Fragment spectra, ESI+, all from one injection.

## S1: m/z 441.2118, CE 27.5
big peaks, > 40 %: [69.0342 [C4H5O+],81.0341 [C5H5O+],85.0289 [C4H5O2+],109.0287 [C6H5O2+],109.1015 [C8H13+],127.0390 [C6H7O3+],147.0439 [C9H7O2+]]
mid-size peaks, 10–40 %: [53.0394 [C4H5+],57.0343 [C3H5O+],71.0499 [C4H7O+],81.0703 [C6H9+],87.0081 [C3H3O3+],91.0547 [C7H7+],95.0860 [C7H11+],97.0287 [C5H5O2+],99.0443 [C5H7O2+],107.0859 [C8H11+],119.0492 [C8H7O+],119.0858 [C9H11+],121.1012 [C9H13+],133.1011 [C10H13+],135.1168 [C10H15+],148.0468,151.1116 [C10H15O+],163.0389 [C9H7O3+],175.1483 [C13H19+],193.1584 [C13H21O+],213.0392 [C9H9O6+]]
ID: The ion is C22H33O9+. Estimated probability 0.98.

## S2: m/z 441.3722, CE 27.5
big peaks, > 40 %: [423.3612 [C30H47O+ (loss of H2O)]]
mid-size peaks, 10–40 %: [69.0705 [C5H9+],81.0703 [C6H9+],93.0702 [C7H9+],95.0858 [C7H11+],107.0858 [C8H11+],109.1013 [C8H13+],119.0854 [C9H11+],121.1011 [C9H13+],123.1167 [C9H15+],133.1011 [C10H13+],135.1167 [C10H15+],137.1322 [C10H17+],149.0960 [C10H13O+],163.1478 [C12H19+],191.1789 [C14H23+],217.1586 [C15H21O+]]
small peaks, ≤ 10 %: [67.0549 [C5H7+],97.1014 [C7H13+],105.0699 [C8H9+],147.1165 [C11H15+],149.1324 [C11H17+],161.0959 [C11H13O+],163.1115 [C11H15O+],165.1277 [C11H17O+],175.1478 [C13H19+],231.1742 [C16H23O+],441.3708 [C30H49O2+ precursor]]
ID: Ion C30H49O2+, likely [M+H]+ of C30H48O2; structure open. Class: Prenol lipids. Estimated probability 0.87.

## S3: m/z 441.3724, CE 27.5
big peaks, > 40 %: [95.0858 [C7H11+],121.1013 [C9H13+],423.3617 [C30H47O+ (loss of H2O)],441.3728 [C30H49O2+ precursor]]
mid-size peaks, 10–40 %: [67.0550 [C5H7+],69.0706 [C5H9+],79.0548 [C6H7+],81.0704 [C6H9+],93.0702 [C7H9+],105.0700 [C8H9+],107.0857 [C8H11+],109.1013 [C8H13+],119.0857 [C9H11+],123.1170 [C9H15+],133.1013 [C10H13+],135.1166 [C10H15+],137.1325 [C10H17+],145.1009 [C11H13+],147.1167 [C11H15+],149.0962 [C10H13O+],149.1326 [C11H17+],159.1168 [C12H15+],163.1478 [C12H19+],165.0914 [C10H13O2+],191.1794 [C14H23+]]
small peaks, ≤ 10 %: [123.0807 [C8H11O+],175.1480 [C13H19+],219.1736 [C15H23O+]]
ID: Ion C30H49O2+, likely [M+H]+ of C30H48O2; structure open. Class: Prenol lipids. Estimated probability 0.87.

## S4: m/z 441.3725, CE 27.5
big peaks, > 40 %: [81.0705 [C6H9+],95.0859 [C7H11+],107.0859 [C8H11+],109.1014 [C8H13+],119.0857 [C9H11+],121.1012 [C9H13+],423.3614 [C30H47O+ (loss of H2O)],441.3719 [C30H49O2+ precursor]]
mid-size peaks, 10–40 %: [55.0550 [C4H7+],67.0549 [C5H7+],69.0706 [C5H9+],83.0860 [C6H11+],93.0703 [C7H9+],105.0701 [C8H9+],123.1170 [C9H15+],133.1011 [C10H13+],135.0804 [C9H11O+],135.1167 [C10H15+],137.1322 [C10H17+],145.1008 [C11H13+],147.1164 [C11H15+],149.1324 [C11H17+],159.1177 [C12H15+],189.1634 [C14H21+],267.2100 [C20H27+],273.2198,285.2215 [C20H29O+],405.3470]
ID: Ion C30H49O2+, likely [M+H]+ of C30H48O2; structure open. Estimated probability 0.81.
Possible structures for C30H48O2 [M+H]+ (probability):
  allobetulone, CC1(C)CCC23CCC4(C)C(CCC5C6(C)CCC(=O)C(C)(C)C6CCC54C)C2C1OC3 8%
  Canophyllal, CC1C(=O)CCC2C1(C)CCC1C2(C)CCC2(C)C3CC(C)(C)CCC3(C=O)CCC12C 6%
  something else 86%

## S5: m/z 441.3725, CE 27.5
big peaks, > 40 %: [441.3721 [C30H49O2+ precursor]]
mid-size peaks, 10–40 %: [81.0704 [C6H9+],95.0859 [C7H11+],121.1013 [C9H13+],149.0961 [C10H13O+],423.3616 [C30H47O+ (loss of H2O)]]
small peaks, ≤ 10 %: [55.0550 [C4H7+],67.0549 [C5H7+],69.0705 [C5H9+],83.0860 [C6H11+],93.0701 [C7H9+],105.0701 [C8H9+],107.0859 [C8H11+],109.1014 [C8H13+],119.0855 [C9H11+],123.1168 [C9H15+],133.1011 [C10H13+],135.1171 [C10H15+],137.1323 [C10H17+],147.1165 [C11H15+],149.1324 [C11H17+],161.0960 [C11H13O+],161.1326 [C12H17+],163.1115 [C11H15O+],163.1479 [C12H19+],175.1481 [C13H19+],191.1795 [C14H23+],217.1585 [C15H21O+]]
ID: Ion C30H49O2+, likely [M+H]+ of C30H48O2; structure open. Class: Prenol lipids. Estimated probability 0.81.
Possible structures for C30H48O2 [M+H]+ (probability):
  allobetulone, CC1(C)CCC23CCC4(C)C(CCC5C6(C)CCC(=O)C(C)(C)C6CCC54C)C2C1OC3 8%
  Canophyllal, CC1C(=O)CCC2C1(C)CCC1C2(C)CCC2(C)C3CC(C)(C)CCC3(C=O)CCC12C 6%
  something else 86%

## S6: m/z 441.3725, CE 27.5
big peaks, > 40 %: [81.0704 [C6H9+],95.0859 [C7H11+],121.1009 [C9H13+],441.3720 [C30H49O2+ precursor]]
mid-size peaks, 10–40 %: [67.0548 [C5H7+],69.0705 [C5H9+],83.0859 [C6H11+],93.0704 [C7H9+],105.0702 [C8H9+],107.0858 [C8H11+],109.1014 [C8H13+],119.0858 [C9H11+],123.1168 [C9H15+],133.1008 [C10H13+],135.1162 [C10H15+],137.1322 [C10H17+],145.1009 [C11H13+],147.1167 [C11H15+],159.1171 [C12H15+],201.1646 [C15H21+],405.3515 [C30H45+ (loss of 2 H2O)],423.3607]
small peaks, ≤ 10 %: [55.0550 [C4H7+],57.0706 [C4H9+],79.0546 [C6H7+],149.1322 [C11H17+],175.1476 [C13H19+],233.1898 [C16H25O+]]
ID: Ion C30H49O2+, likely [M+H]+ of C30H48O2; structure open. Class: Prenol lipids. Estimated probability 0.82.
Possible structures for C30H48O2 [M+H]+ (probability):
  allobetulone, CC1(C)CCC23CCC4(C)C(CCC5C6(C)CCC(=O)C(C)(C)C6CCC54C)C2C1OC3 8%
  Canophyllal, CC1C(=O)CCC2C1(C)CCC1C2(C)CCC2(C)C3CC(C)(C)CCC3(C=O)CCC12C 6%
  something else 86%

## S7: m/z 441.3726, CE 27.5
big peaks, > 40 %: [121.1012 [C9H13+],423.3614 [C30H47O+ (loss of H2O)]]
mid-size peaks, 10–40 %: [69.0705 [C5H9+],81.0704 [C6H9+],93.0703 [C7H9+],95.0858 [C7H11+],105.0702 [C8H9+],107.0857 [C8H11+],109.1014 [C8H13+],119.0856 [C9H11+],123.1168 [C9H15+],149.0960 [C10H13O+],441.3744 [C30H49O2+ precursor]]
small peaks, ≤ 10 %: [55.0550 [C4H7+],67.0549 [C5H7+],79.0547 [C6H7+],83.0861 [C6H11+],123.0804 [C8H11O+],131.0853 [C10H11+],133.1012 [C10H13+],135.1167 [C10H15+],137.1325 [C10H17+],145.1013 [C11H13+],147.1168 [C11H15+],149.1324 [C11H17+],159.1165 [C12H15+],189.1633 [C14H21+],217.1584 [C15H21O+]]
ID: Ion C30H49O2+, likely [M+H]+ of C30H48O2; structure open. Class: Prenol lipids. Estimated probability 0.88.

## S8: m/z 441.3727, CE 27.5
big peaks, > 40 %: [81.0703 [C6H9+],95.0859 [C7H11+],107.0859 [C8H11+],109.1014 [C8H13+],119.0857 [C9H11+],121.1010 [C9H13+],135.0803 [C9H11O+],423.3638 [C30H47O+ (loss of H2O)],441.3753 [C30H49O2+ precursor]]
mid-size peaks, 10–40 %: [55.0550 [C4H7+],67.0549 [C5H7+],69.0705 [C5H9+],83.0496 [C5H7O+],83.0861 [C6H11+],93.0703 [C7H9+],105.0701 [C8H9+],123.1169 [C9H15+],133.1014 [C10H13+],135.1162 [C10H15+],147.1165 [C11H15+],149.1326 [C11H17+],159.1162 [C12H15+],161.1321 [C12H17+],163.1479 [C12H19+],177.1635 [C13H21+],203.1793 [C15H23+]]
small peaks, ≤ 10 %: [57.0705 [C4H9+],92.0936]
ID: The ion is C30H49O2+. Estimated probability 1.00.

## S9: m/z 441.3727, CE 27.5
big peaks, > 40 %: [69.0706 [C5H9+],81.0704 [C6H9+],95.0858 [C7H11+],107.0860 [C8H11+],109.1013 [C8H13+],121.1014 [C9H13+],133.1013 [C10H13+],191.1792 [C14H23+],397.3466 [C28H45O+ (loss of C2H4O)],441.3734 [C30H49O2+ precursor]]
mid-size peaks, 10–40 %: [55.0550 [C4H7+],73.0654 [C4H9O+],79.0546 [C6H7+],83.0497 [C5H7O+],93.0700 [C7H9+],95.0495 [C6H7O+],105.0699 [C8H9+],109.0653 [C7H9O+],119.0854 [C9H11+],123.1168 [C9H15+],135.1164 [C10H15+],137.0958 [C9H13O+],137.1320 [C10H17+],147.1169 [C11H15+],149.1321 [C11H17+],163.1476 [C12H19+],181.1221 [C11H17O2+],209.1531 [C13H21O2+]]
ID: The ion is C30H49O2+. Class: Prenol lipids. Estimated probability 1.00.

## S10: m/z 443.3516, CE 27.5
big peaks, > 40 %: [165.0908 [C10H13O2+]]
mid-size peaks, 10–40 %: [63.0002,69.0706 [C5H9+],81.0704 [C6H9+],93.0701 [C7H9+],95.0859 [C7H11+],109.1016 [C8H13+],137.0964 [C9H13O+],149.0958 [C10H13O+],205.1224 [C13H17O2+]]
small peaks, ≤ 10 %: [55.0549 [C4H7+],57.0706 [C4H9+],67.0551 [C5H7+],79.0547 [C6H7+],105.0700 [C8H9+],107.0860 [C8H11+],119.0858 [C9H11+],121.1014 [C9H13+],123.1170 [C9H15+],133.1008,135.0804,135.1171,147.1170,149.1320 [C11H17+],163.1115 [C11H15O+],177.0910,191.1063 [C12H15O2+],425.3416]
ID: The ion is C29H47O3+. Class: Prenol lipids. Estimated probability 1.00.

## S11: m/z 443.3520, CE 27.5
big peaks, > 40 %: [165.0909 [C10H13O2+]]
mid-size peaks, 10–40 %: [137.0960 [C9H13O+]]
small peaks, ≤ 10 %: [55.0550,67.0548,69.0705,81.0703 [C6H9+],93.0702,95.0859,107.0858,109.1015 [C8H13+],119.0856,122.0724,205.1229]
ID: The ion is C29H47O3+. Class: Prenol lipids. Estimated probability 1.00.

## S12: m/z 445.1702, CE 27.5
big peaks, > 40 %: [163.0387 [C9H7O3+]]
mid-size peaks, 10–40 %: [135.0440 [C8H7O2+],137.0232 [C7H5O3+],138.0266,145.0283 [C9H5O2+],179.0337 [C9H7O4+]]
small peaks, ≤ 10 %: [57.0706,67.0548,69.0341,81.0340,85.0288,85.0652,89.0389 [C7H5+],97.0287 [C5H5O2+],103.0757,107.0495,109.0285,115.0390,117.0335 [C8H5O+],127.0389,147.0439,151.0389,153.0181,180.0371,197.0443]
ID: Ion C20H29O11+, likely [M+H]+ of C20H28O11; structure open. Class: Fatty Acyls. Estimated probability 0.98.

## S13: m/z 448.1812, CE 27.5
big peaks, > 40 %: [200.0466 [C12H8O3+•],215.0701 [C13H11O3+],233.0806 [C13H13O4+]]
mid-size peaks, 10–40 %: [137.0234 [C7H5O3+],155.0490 [C11H7O+],172.0518 [C11H8O2+•],183.0440 [C12H7O2+],187.0751 [C12H11O2+],251.0915 [C13H15O5+]]
small peaks, ≤ 10 %: [69.0342,81.0340,85.0291 [C4H5O2+],97.0290 [C5H5O2+],105.0703 [C8H9+],111.0443,119.0856,133.0650,138.0267,139.0284,144.0570,147.0804,161.0597,163.0390,177.0546 [C10H9O3+],203.0701 [C12H11O3+],207.0645,281.0647,299.0763]
ID: Ion C19H30NO11+, likely [M+NH4]+ of C19H26O11; structure open. Estimated probability 0.83.
Possible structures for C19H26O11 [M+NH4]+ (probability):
  O=C(Cc1ccccc1)C1OC(O)C(O)C(O)C1OC1OC(CO)C(O)C(O)C1O 6%
  OCC1OC(O)C(O)C(O)C1OC1OC(C(O)=Cc2ccccc2)C(O)C(O)C1O 5%
  OCC1OC(OC2C(C(O)=Cc3ccccc3)OC(O)C(O)C2O)C(O)C(O)C1O 5%
  something else 84%

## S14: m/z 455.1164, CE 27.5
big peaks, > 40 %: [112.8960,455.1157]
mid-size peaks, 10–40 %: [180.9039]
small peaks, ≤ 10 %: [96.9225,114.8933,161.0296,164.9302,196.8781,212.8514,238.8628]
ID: No confident match or formula.

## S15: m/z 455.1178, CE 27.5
big peaks, > 40 %: [163.0388 [C9H7O3+]]
mid-size peaks, 10–40 %: [135.0440 [C8H7O2+],145.0284 [C9H5O2+]]
small peaks, ≤ 10 %: [69.0342,79.0545,89.0390 [C7H5+],97.0287,97.0651,107.0494,117.0336 [C8H5O+],160.0520,161.0596,189.0907,215.0699,259.0963,325.0914]
ID: The ion is C20H23O12+. Estimated probability 0.98.

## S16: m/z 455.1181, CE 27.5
big peaks, > 40 %: [163.0388 [C9H7O3+]]
mid-size peaks, 10–40 %: [135.0440 [C8H7O2+],145.0284 [C9H5O2+]]
small peaks, ≤ 10 %: [69.0341,81.0339,85.0288,89.0389 [C7H5+],97.0287,99.0443,107.0493,109.0288,117.0335 [C8H5O+],127.0389,137.0233,178.0495,179.0530,189.1270,206.0445,207.0482,293.0987,325.0910 [C15H17O8+]]
ID: The ion is C20H23O12+. Estimated probability 0.98.

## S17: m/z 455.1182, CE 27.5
big peaks, > 40 %: [163.0387 [C9H7O3+]]
mid-size peaks, 10–40 %: [135.0439 [C8H7O2+],145.0283 [C9H5O2+]]
small peaks, ≤ 10 %: [57.0341,69.0341 [C4H5O+],71.0498,79.0546,81.0340,81.0703,85.0289 [C4H5O2+],89.0389 [C7H5+],93.0701,97.0287 [C5H5O2+],107.0494,107.0858,117.0335 [C8H5O+],135.1168,141.0696,153.1274 [C10H17O+],161.0596,169.0645 [C12H9O+],175.0386,187.0753,197.0595,200.0465,215.0700 [C13H11O3+],259.0962 [C15H15O4+],325.0911 [C15H17O8+]]
ID: The ion is C20H23O12+. Estimated probability 0.98.

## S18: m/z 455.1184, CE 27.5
big peaks, > 40 %: [163.0388 [C9H7O3+]]
mid-size peaks, 10–40 %: [135.0439 [C8H7O2+],145.0284 [C9H5O2+]]
small peaks, ≤ 10 %: [69.0342 [C4H5O+],79.0549,81.0340 [C5H5O+],83.0497,85.0289,89.0390 [C7H5+],97.0287 [C5H5O2+],99.0443,107.0493,117.0337 [C8H5O+],123.0438,181.0489,215.0700,259.0963,307.0808,325.0910]
ID: The ion is C20H23O12+. Estimated probability 0.98.

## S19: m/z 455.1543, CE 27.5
big peaks, > 40 %: [163.0387 [C9H7O3+]]
mid-size peaks, 10–40 %: [69.0341 [C4H5O+],97.0287 [C5H5O2+],135.0438 [C8H7O2+],145.0283 [C9H5O2+]]
small peaks, ≤ 10 %: [55.0550,79.0547,81.0339,83.0497,85.0290,89.0390 [C7H5+],97.0650,99.0443,107.0493,109.0285,117.0334 [C8H5O+],127.0390,181.0493,215.0705,259.0959,307.0811,325.0912 [C15H17O8+]]
ID: The ion is C21H27O11+. Class: Cinnamic acids and derivatives. Estimated probability 0.99.

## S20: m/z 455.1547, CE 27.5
big peaks, > 40 %: [97.0652 [C6H9O+],163.0389 [C9H7O3+],259.0963 [C15H15O4+]]
mid-size peaks, 10–40 %: [69.0706 [C5H9+],79.0548 [C6H7+],105.0701 [C8H9+],117.0337 [C8H5O+],135.0441 [C8H7O2+],145.0285 [C9H5O2+],173.0232,215.0702 [C13H11O3+]]
small peaks, ≤ 10 %: [55.0187 [C3H3O+],55.0551 [C4H7+],67.0551 [C5H7+],69.0341 [C4H5O+],85.0291 [C4H5O2+],89.0390 [C7H5+],95.0497,100.1124,107.0496,109.0288,133.1011 [C10H13+],134.0363,149.0235 [C8H5O3+],161.0235 [C9H5O3+],161.0963 [C11H13O+],179.1071,182.1540]
ID: Ion C21H27O11+, likely [M+H]+ of C21H26O11; structure open. Estimated probability 0.85.

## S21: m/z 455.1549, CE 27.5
big peaks, > 40 %: [163.0388 [C9H7O3+],259.0962 [C15H15O4+]]
mid-size peaks, 10–40 %: [69.0706 [C5H9+],97.0651 [C6H9O+],117.0337 [C8H5O+],135.0440 [C8H7O2+],145.0283 [C9H5O2+]]
small peaks, ≤ 10 %: [55.0186,67.0551,79.0548 [C6H7+],89.0391 [C7H5+],107.0492 [C7H7O+],134.0361,161.0233,173.0232,215.0696]
ID: Ion C21H27O11+, likely [M+H]+ of C21H26O11; structure open. Estimated probability 0.87.

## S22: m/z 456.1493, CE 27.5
big peaks, > 40 %: [163.0388 [C9H7O3+]]
mid-size peaks, 10–40 %: [135.0439 [C8H7O2+],145.0283 [C9H5O2+]]
small peaks, ≤ 10 %: [57.0343,69.0341,81.0339,85.0288,89.0390,97.0287 [C5H5O2+],107.0492,115.0390,117.0335 [C8H5O+],164.0417,325.0910 [C15H17O8+]]
ID: Ion C20H26NO11+, likely [M+NH4]+ of C20H22O11; structure open. Estimated probability 0.96.
Possible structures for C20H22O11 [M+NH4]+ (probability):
  O=C(C=Cc1ccc(O)c(O)c1)OCC1OC(OCC2=CCOC2=O)C(O)C(O)C1O (in silico) 13%
  something else 87%

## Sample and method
Study organism: Alsophila spinulosa
Acquired on: Q Exactive
Data set: Reference metabolome of Alsophila spinulosa, several tissues, redundant spectra removed
